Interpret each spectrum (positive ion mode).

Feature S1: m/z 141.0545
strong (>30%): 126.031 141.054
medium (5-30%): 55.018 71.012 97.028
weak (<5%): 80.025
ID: C7H9O3+; most likely C7H8O3 as [M+H]+. No structure assigned. Retention 133 s.
Annotated peaks: m/z 141.054 precursor; m/z 126.031 C6H6O3+•; m/z 97.028 C5H5O2+; m/z 71.012 C3H3O2+; m/z 55.018 C3H3O+
Possible structures for C7H8O3 [M+H]+ (probability): Ethyl maltol, CCc1occc(=O)c1O 0.46; 3-Methoxy-2-methyl-4H-pyran-4-one, COc1c(C)occc1=O 0.14; 3-ethyl-5-hydroxypyran-4-one, CCc1cocc(O)c1=O 0.10; not listed 0.30

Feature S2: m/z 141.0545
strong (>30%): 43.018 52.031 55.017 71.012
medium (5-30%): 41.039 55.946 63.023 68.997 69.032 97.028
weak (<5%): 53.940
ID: C7H9O3+; most likely C7H8O3 as [M+H]+. No structure assigned. Retention 133 s.
Annotated peaks: m/z 97.028 C5H5O2+; m/z 71.012 C3H3O2+; m/z 68.997 C3HO2+; m/z 63.023 C5H3+; m/z 55.017 C3H3O+; m/z 43.018 C2H3O+; m/z 41.039 C3H5+
Possible structures for C7H8O3 [M+H]+ (probability): Ethyl maltol, CCc1occc(=O)c1O 0.22; not listed 0.78

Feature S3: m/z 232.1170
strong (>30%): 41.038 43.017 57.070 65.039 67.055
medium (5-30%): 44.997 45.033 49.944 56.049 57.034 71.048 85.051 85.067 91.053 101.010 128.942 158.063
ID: C10H18NO5+; most likely C10H17NO5 as [M+H]+. No structure assigned. Retention 130 s.
Annotated peaks: m/z 71.048 C4H7O+; m/z 67.055 C5H7+; m/z 65.039 C5H5+; m/z 57.070 C4H9+; m/z 57.034 C3H5O+; m/z 56.049 C3H6N+; m/z 45.033 C2H5O+; m/z 44.997 CHO2+; m/z 43.017 C2H3O+; m/z 41.038 C3H5+
Possible structures for C10H17NO5 [M+H]+ (probability): CC(=CC(=O)N(O)CCCC(=O)O)CCO (in silico) 0.15; not listed 0.85

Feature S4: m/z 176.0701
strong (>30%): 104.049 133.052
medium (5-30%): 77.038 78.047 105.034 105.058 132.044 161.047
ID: C10H10NO2+; most likely C10H9NO2 as [M+H]+. No structure assigned. Retention 134 s.
Annotated peaks: m/z 133.052 C8H7NO+•; m/z 132.044 C8H6NO+; m/z 105.034 C7H5O+; m/z 104.049 C7H6N+; m/z 78.047 C6H6+•; m/z 77.038 C6H5+

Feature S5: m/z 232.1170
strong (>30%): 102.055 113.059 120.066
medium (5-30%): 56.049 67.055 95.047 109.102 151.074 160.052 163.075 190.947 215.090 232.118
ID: C10H18NO5+; most likely C10H17NO5 as [M+H]+. No structure assigned. Retention 130 s.
Annotated peaks: m/z 232.118 precursor; m/z 215.090 C10H15O5+; m/z 120.066 C4H10NO3+; m/z 113.059 C6H9O2+; m/z 102.055 C4H8NO2+; m/z 56.049 C3H6N+
Possible structures for C10H17NO5 [M+H]+ (probability): CC(=CC(=O)N(O)CCCC(=O)O)CCO (in silico) 0.21; not listed 0.79

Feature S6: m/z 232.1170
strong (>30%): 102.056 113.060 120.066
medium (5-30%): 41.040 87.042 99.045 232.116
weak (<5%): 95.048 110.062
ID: C10H18NO5+; most likely C10H17NO5 as [M+H]+. No structure assigned. Retention 128 s.
Annotated peaks: m/z 232.116 precursor; m/z 113.060 C6H9O2+; m/z 102.056 C4H8NO2+; m/z 99.045 C5H7O2+; m/z 95.048 C6H7O+
Possible structures for C10H17NO5 [M+H]+ (probability): CC(=CC(=O)N(O)CCCC(=O)O)CCO (in silico) 0.21; not listed 0.79

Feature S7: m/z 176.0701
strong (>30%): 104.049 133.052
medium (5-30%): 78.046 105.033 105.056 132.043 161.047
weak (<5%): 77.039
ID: C10H10NO2+; most likely C10H9NO2 as [M+H]+. No structure assigned. Retention 133 s.
Annotated peaks: m/z 133.052 C8H7NO+•; m/z 132.043 C8H6NO+; m/z 105.033 C7H5O+; m/z 104.049 C7H6N+; m/z 78.046 C6H6+•; m/z 77.039 C6H5+

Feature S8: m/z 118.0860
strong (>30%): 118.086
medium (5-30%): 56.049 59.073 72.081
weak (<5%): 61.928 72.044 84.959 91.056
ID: Composition C5H12NO2+; not identified further. Retention 134 s.
Annotated peaks: m/z 118.086 precursor; m/z 72.081 C4H10N+; m/z 72.044 C3H6NO+; m/z 56.049 C3H6N+

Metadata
Sample origin: Penicillium atrosanguineum
Instrument: 6545 Q-TOF LC/MS
Preparation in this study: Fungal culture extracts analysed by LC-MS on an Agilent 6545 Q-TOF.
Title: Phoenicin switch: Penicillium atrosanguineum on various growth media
